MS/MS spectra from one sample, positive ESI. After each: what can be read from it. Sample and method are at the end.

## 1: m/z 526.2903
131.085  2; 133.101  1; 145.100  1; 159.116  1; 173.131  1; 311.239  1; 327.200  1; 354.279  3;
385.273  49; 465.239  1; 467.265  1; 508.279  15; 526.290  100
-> Level 3: LPE 22:6 | C27H44NO7P | [M+H]+. Retention time: 76 s.
Peak formulas, by exact mass: 131.085: C10H11+; 354.279: C24H36NO+; 385.273: C25H37O3+; 508.279: C27H43NO6P+ (loss of H2O); 526.290: C27H45NO7P+ (precursor)

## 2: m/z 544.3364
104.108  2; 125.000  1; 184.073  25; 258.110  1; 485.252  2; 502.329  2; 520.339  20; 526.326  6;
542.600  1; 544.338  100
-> Fragments are those of a lysophosphatidylcholine. Mass fits LPC 20:4, C28H50NO7P, as [M+H]+. Double-bond position and branching are not determined. Retention time: 84 s.
Peak formulas, by exact mass: 104.108: C5H14NO+; 125.000: C2H6O4P+; 184.073: C5H15NO4P+; 502.329: C26H49NO6P+ (loss of C2H2O); 526.326: C28H49NO6P+ (loss of H2O); 544.338: C28H51NO7P+ (precursor)

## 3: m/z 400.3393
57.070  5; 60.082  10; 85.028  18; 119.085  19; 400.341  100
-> Composition C23H46NO4+; not identified further. Retention time: 99 s.
Peak formulas, by exact mass: 57.070: C4H9+; 85.028: C4H5O2+; 119.085: C9H11+; 400.341: C23H46NO4+ (precursor)

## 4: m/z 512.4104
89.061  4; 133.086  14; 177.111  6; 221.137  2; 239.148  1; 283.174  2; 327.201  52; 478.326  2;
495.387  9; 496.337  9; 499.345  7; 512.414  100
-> Ion C26H58NO8+, likely [M+NH4]+ of C26H54O8; structure open. Class: Organooxygen compounds. Retention time: 100 s.
Structure candidates for C26H54O8 [M+NH4]+, most likely first: Dodecylheptaglycol, CCCCCCCCCCCCOCCOCCOCCOCCOCCOCCOCCO: 18%; CCCCCCCCCCC(C)OCCOCCOCCOCCOCCOCCOCCO (in silico): 7%; CCCCCCCC(CCCC)OCCOCCOCCOCCOCCOCCOCCO: 6%; something else: 69%
Peak formulas, by exact mass: 133.086: C6H13O3+; 177.111: C8H17O4+; 327.201: C14H31O8+; 495.387: C26H55O8+ (loss of NH3); 512.414: C26H58NO8+ (precursor)

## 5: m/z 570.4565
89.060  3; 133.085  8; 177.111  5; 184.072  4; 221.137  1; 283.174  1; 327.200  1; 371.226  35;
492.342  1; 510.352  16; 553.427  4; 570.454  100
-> Ion C29H64NO9+, likely [M+NH4]+ of C29H60O9; structure open. Retention time: 116 s.
Structure candidates for C29H60O9 [M+NH4]+, most likely first: CCCCCCCCCCCC(C)OCCOCCOCCOCCOCCOCCOCCOCCO: 23%; CCCCCCCCCCCCCOCCOCCOCCOCCOCCOCCOCCOCCO: 6%; CCCCCCC(CCCCCC)OCCOCCOCCOCCOCCOCCOCCOCCO (in silico): 3%; something else: 68%
Peak formulas, by exact mass: 133.085: C6H13O3+; 177.111: C8H17O4+; 184.072: C9H12O4+•; 371.226: C16H35O9+; 570.454: C29H64NO9+ (precursor)

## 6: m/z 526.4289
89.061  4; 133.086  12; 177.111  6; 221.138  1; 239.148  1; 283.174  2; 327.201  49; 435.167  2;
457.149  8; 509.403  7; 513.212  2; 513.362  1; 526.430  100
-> Ion C27H60NO8+, likely [M+NH4]+ of C27H56O8; structure open. Retention time: 118 s.
Peak formulas, by exact mass: 327.201: C14H31O8+; 509.403: C27H57O8+ (loss of NH3); 526.430: C27H60NO8+ (precursor)

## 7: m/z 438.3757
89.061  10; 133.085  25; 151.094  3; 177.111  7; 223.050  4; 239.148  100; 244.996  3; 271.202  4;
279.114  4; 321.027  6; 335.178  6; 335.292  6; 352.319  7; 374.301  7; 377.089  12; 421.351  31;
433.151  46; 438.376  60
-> Ion C23H52NO6+, likely [M+NH4]+ of C23H48O6; structure open. Retention time: 125 s.
Structure candidates for C23H48O6 [M+NH4]+, most likely first: 2-[2-[2-[2-(2-tridecoxyethoxy)ethoxy]ethoxy]ethoxy]ethanol, CCCCCCCCCCCCCOCCOCCOCCOCCOCCO: 16%; CCCCCCCCCCCC(C)OCCOCCOCCOCCOCCO (in silico): 6%; something else: 78%
Peak formulas, by exact mass: 239.148: C10H23O6+; 335.292: C22H39O2+; 352.319: C22H42NO2+ (loss of CH10O4); 421.351: C23H49O6+ (loss of NH3); 438.376: C23H52NO6+ (precursor)

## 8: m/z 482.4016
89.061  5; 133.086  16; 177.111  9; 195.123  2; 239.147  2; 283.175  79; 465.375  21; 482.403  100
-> Ion C25H56NO7+, likely [M+NH4]+ of C25H52O7; structure open. Retention time: 130 s.
Structure candidates for C25H52O7 [M+NH4]+, most likely first: CCCCCCCCCCCCCOCCOCCOCCOCCOCCOCCO: 22%; CCCCCCCCCCCC(C)OCCOCCOCCOCCOCCOCCO (in silico): 10%; something else: 68%
Peak formulas, by exact mass: 283.175: C12H27O7+; 465.375: C25H53O7+ (loss of NH3); 482.403: C25H56NO7+ (precursor)

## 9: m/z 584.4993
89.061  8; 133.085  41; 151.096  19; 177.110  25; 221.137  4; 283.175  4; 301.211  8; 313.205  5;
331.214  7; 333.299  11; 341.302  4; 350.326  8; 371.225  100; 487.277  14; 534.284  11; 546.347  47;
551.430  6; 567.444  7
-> Unassigned. Retention time: 138 s.

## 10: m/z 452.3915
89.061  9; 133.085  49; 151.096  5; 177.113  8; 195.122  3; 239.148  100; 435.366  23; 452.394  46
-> Ion C24H54NO6+, likely [M+NH4]+ of C24H50O6; structure open. Retention time: 150 s.
Structure candidates for C24H50O6 [M+NH4]+, most likely first: CCCCCCCCCCCCCCOCCOCCOCCOCCOCCO: 43%; CCCCCCCCCCCCC(C)OCCOCCOCCOCCOCCO (in silico): 5%; something else: 52%
Peak formulas, by exact mass: 151.096: C6H15O4+; 239.148: C10H23O6+; 435.366: C24H51O6+ (loss of NH3); 452.394: C24H54NO6+ (precursor)

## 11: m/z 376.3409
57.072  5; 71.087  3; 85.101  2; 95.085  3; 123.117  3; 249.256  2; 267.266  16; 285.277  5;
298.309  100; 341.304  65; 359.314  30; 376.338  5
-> Composition C21H46NO4+; not identified further. Retention time: 223 s.
Peak formulas, by exact mass: 285.277: C18H37O2+ (loss of C3H9NO2); 298.309: C19H40NO+ (loss of C2H6O3); 341.304: C21H41O3+ (loss of H2O + NH3); 359.314: C21H43O4+ (loss of NH3); 376.338: C21H46NO4+ (precursor)

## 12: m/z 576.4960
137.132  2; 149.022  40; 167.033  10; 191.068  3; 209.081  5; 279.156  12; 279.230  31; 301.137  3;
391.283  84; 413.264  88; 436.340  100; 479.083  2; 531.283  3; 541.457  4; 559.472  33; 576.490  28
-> Composition C36H66NO4+; not identified further. Retention time: 239 s.
Peak formulas, by exact mass: 149.022: C8H5O3+; 167.033: C8H7O4+; 209.081: C11H13O4+; 279.230: C18H31O2+; 391.283: C24H39O4+; 436.340: C26H46NO4+; 559.472: C36H63O4+ (loss of NH3)

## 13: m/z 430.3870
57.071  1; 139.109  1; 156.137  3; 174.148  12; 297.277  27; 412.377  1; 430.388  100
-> Composition C25H52NO4+; not identified further. Retention time: 244 s.
Peak formulas, by exact mass: 156.137: C9H18NO+; 174.148: C9H20NO2+; 297.277: C19H37O2+; 430.388: C25H52NO4+ (precursor)

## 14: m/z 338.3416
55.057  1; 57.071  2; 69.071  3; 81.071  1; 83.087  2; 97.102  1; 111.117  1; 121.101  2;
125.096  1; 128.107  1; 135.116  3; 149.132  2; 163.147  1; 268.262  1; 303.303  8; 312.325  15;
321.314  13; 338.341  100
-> Ion C22H44NO+, likely [M+H]+ of C22H43NO; structure open. Retention time: 269 s.
Peak formulas, by exact mass: 97.102: C7H13+; 111.117: C8H15+; 121.101: C9H13+; 125.096: C8H13O+; 128.107: C7H14NO+; 135.116: C10H15+; 149.132: C11H17+; 163.147: C12H19+; 268.262: C17H34NO+ (loss of C5H10); 303.303: C22H39+ (loss of H2O + NH3); 312.325: C20H42NO+ (loss of C2H2); 321.314: C22H41O+ (loss of NH3); 338.341: C22H44NO+ (precursor)

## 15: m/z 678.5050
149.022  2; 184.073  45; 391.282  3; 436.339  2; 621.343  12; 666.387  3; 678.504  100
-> Level 3: PC 28:0 | C36H72NO8P | [M+H]+. Retention time: 325 s.
Peak formulas, by exact mass: 184.073: C5H15NO4P+; 678.504: C36H73NO8P+ (precursor)

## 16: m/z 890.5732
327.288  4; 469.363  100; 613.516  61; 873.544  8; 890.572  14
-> Ion C46H85NO13P+, likely [M+NH4]+ of C46H81O13P; structure open. Retention time: 333 s.
Peak formulas, by exact mass: 327.288: C20H39O3+; 469.363: C24H54O6P+; 613.516: C40H69O4+; 873.544: C46H82O13P+ (loss of NH3); 890.572: C46H85NO13P+ (precursor)

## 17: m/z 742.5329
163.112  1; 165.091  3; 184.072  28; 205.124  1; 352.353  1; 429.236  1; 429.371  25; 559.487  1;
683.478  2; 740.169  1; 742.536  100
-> Composition C41H77NO8P+; not identified further. Retention time: 347 s.
Peak formulas, by exact mass: 165.091: C10H13O2+; 184.072: C5H15NO4P+; 429.371: C29H49O2+; 559.487: C40H63O+; 742.536: C41H77NO8P+ (precursor)

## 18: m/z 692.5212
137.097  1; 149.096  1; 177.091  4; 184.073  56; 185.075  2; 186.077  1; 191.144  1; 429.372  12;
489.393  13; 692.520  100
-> PC 29:0, C37H74NO8P, [M+H]+; phosphatidylcholine by its class-specific fragments. Retention time: 348 s.
Peak formulas, by exact mass: 177.091: C11H13O2+; 184.073: C5H15NO4P+; 692.520: C37H75NO8P+ (precursor)

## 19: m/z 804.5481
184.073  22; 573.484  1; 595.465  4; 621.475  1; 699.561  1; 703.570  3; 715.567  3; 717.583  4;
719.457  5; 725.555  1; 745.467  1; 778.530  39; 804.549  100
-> PC 38:7, C46H78NO8P, [M+H]+; phosphatidylcholine by its class-specific fragments. Retention time: 357 s.
Peak formulas, by exact mass: 184.073: C5H15NO4P+; 804.549: C46H79NO8P+ (precursor)

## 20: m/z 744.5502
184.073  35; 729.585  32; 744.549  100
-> Ion formula probably C41H79NO8P+. Retention time: 374 s.
Peak formulas, by exact mass: 184.073: C5H15NO4P+; 744.549: C41H79NO8P+ (precursor)

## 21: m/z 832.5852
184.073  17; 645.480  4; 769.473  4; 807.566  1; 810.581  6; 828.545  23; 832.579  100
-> Fragments are those of a phosphatidylcholine. Mass fits PC 40:7, C48H82NO8P, as [M+H]+. Only the total of carbons and double bonds is known. Retention time: 377 s.
Peak formulas, by exact mass: 184.073: C5H15NO4P+; 832.579: C48H83NO8P+ (precursor)

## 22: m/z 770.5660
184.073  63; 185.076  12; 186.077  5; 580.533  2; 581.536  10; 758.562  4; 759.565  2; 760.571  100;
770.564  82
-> Formula only (level 4): ion C43H81NO8P+; adduct uncertain. Retention time: 381 s.
Peak formulas, by exact mass: 184.073: C5H15NO4P+; 770.564: C43H81NO8P+ (precursor)

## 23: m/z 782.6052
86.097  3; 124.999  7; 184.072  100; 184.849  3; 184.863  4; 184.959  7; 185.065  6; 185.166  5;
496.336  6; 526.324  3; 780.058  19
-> Level 4: C45H85NO7P+. Retention time: 388 s.
Peak formulas, by exact mass: 124.999: C2H6O4P+; 184.072: C5H15NO4P+

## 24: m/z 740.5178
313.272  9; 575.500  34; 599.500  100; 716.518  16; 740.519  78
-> Composition C41H75NO8P+; not identified further. Retention time: 389 s.
Peak formulas, by exact mass: 313.272: C19H37O3+; 575.500: C37H67O4+; 599.500: C39H67O4+; 740.519: C41H75NO8P+ (precursor)

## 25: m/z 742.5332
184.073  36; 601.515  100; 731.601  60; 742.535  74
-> Composition C41H77NO8P+; not identified further. Retention time: 396 s.
Peak formulas, by exact mass: 184.073: C5H15NO4P+; 601.515: C39H69O4+; 742.535: C41H77NO8P+ (precursor)

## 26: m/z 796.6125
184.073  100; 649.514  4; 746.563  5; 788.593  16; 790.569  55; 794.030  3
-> Level 3: PC O-38:4 | C46H86NO7P | [M+H]+. Retention time: 397 s.
Peak formulas, by exact mass: 184.073: C5H15NO4P+

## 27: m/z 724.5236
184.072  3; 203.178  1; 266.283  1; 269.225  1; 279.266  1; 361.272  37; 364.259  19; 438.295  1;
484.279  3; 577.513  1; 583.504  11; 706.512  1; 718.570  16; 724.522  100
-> Composition C41H75NO7P+; not identified further. Retention time: 406 s.
Peak formulas, by exact mass: 184.072: C5H15NO4P+; 361.272: C23H37O3+; 364.259: C18H39NO4P+; 484.279: C25H43NO6P+; 583.504: C39H67O3+; 724.522: C41H75NO7P+ (precursor)

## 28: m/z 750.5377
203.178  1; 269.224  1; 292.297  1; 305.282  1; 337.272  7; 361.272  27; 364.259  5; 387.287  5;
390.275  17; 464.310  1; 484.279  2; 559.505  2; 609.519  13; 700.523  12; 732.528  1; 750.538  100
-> Ion C43H77NO7P+, likely [M+H]+ of C43H76NO7P; structure open. Class: Glycerophospholipids. Retention time: 411 s.
Peak formulas, by exact mass: 337.272: C21H37O3+; 361.272: C23H37O3+; 364.259: C18H39NO4P+; 387.287: C25H39O3+; 390.275: C20H41NO4P+; 559.505: C37H67O3+; 700.523: C39H75NO7P+ (loss of C4H2); 732.528: C43H75NO6P+ (loss of H2O); 750.538: C43H77NO7P+ (precursor)

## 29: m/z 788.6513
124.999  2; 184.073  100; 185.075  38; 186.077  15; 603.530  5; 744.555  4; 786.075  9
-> [M+H]+ of PC O-37:1, C45H90NO7P (rule-based lipid annotation). Only the total of carbons and double bonds is known. Retention time: 428 s.
Peak formulas, by exact mass: 184.073: C5H15NO4P+

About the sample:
Organism or sample type: Homo sapiens
Sample metadata: material: plasma
Title: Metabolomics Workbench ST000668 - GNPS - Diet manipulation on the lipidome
